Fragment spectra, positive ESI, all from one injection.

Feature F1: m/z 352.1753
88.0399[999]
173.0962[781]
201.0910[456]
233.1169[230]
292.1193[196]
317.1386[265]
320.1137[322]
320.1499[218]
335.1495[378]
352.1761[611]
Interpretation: Composition C18H26NO6+; not identified further. Estimated probability 0.99. RT 6.0 min.
Fragment ions: 88.0399 = C3H6NO2+ | 173.0962 = C12H13O+ | 201.0910 = C13H13O2+ | 233.1169 = C14H17O3+ | 292.1193 = C15H18NO5+ | 317.1386 = C18H21O5+ | 320.1499 = C17H22NO5+ | 335.1495 = C18H23O6+ | 352.1761 = C18H26NO6+ (precursor)

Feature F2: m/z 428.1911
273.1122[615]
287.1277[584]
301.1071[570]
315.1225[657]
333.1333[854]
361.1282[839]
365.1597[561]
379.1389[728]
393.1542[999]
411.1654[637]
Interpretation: Ion C20H30NO9+, likely [M+NH4]+ of C20H26O9; structure open. Estimated probability 0.95. RT 6.0 min.
Fragment ions: 287.1277 = C17H19O4+ | 301.1071 = C17H17O5+ | 315.1225 = C18H19O5+ | 333.1333 = C18H21O6+ | 361.1282 = C19H21O7+ | 365.1597 = C19H25O7+ | 379.1389 = C19H23O8+ | 393.1542 = C20H25O8+ | 411.1654 = C20H27O9+

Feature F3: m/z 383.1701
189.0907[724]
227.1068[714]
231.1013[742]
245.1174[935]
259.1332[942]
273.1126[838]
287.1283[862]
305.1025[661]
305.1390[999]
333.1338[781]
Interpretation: Ion C19H27O8+, likely [M+H]+ of C19H26O8; structure open. Estimated probability 0.94. RT 6.0 min.
Fragment ions: 189.0907 = C12H13O2+ | 231.1013 = C14H15O3+ | 245.1174 = C15H17O3+ | 259.1332 = C16H19O3+ | 273.1126 = C16H17O4+ | 287.1283 = C17H19O4+ | 305.1025 = C16H17O6+ | 305.1390 = C17H21O5+ | 333.1338 = C18H21O6+

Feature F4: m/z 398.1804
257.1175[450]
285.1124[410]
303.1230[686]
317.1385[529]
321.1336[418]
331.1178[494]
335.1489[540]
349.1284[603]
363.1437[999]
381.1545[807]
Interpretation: Composition C19H28NO8+; not identified further. Estimated probability 1.00. RT 6.0 min.
Fragment ions: 257.1175 = C16H17O3+ | 285.1124 = C17H17O4+ | 303.1230 = C17H19O5+ | 317.1385 = C18H21O5+ | 321.1336 = C17H21O6+ | 331.1178 = C18H19O6+ | 335.1489 = C18H23O6+ | 349.1284 = C18H21O7+ | 363.1437 = C19H23O7+ | 381.1545 = C19H25O8+

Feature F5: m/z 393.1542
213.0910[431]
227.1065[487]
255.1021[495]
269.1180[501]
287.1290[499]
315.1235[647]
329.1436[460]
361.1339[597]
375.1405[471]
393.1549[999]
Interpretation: Composition C20H25O8+; not identified further. Estimated probability 0.98. RT 6.1 min.
Fragment ions: 213.0910 = C14H13O2+ | 227.1065 = C15H15O2+ | 255.1021 = C16H15O3+ | 269.1180 = C17H17O3+ | 287.1290 = C17H19O4+ | 315.1235 = C18H19O5+ | 393.1549 = C20H25O8+ (precursor)

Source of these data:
Source given for the study: environmental samples
Mass spectrometer: Q Exactive
Preparation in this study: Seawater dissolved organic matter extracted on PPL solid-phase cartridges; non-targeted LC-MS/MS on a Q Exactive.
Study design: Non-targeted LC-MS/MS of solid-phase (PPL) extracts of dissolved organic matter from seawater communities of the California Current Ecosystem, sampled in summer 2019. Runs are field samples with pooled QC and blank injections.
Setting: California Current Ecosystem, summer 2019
Extract: PPL solid-phase extraction
Material: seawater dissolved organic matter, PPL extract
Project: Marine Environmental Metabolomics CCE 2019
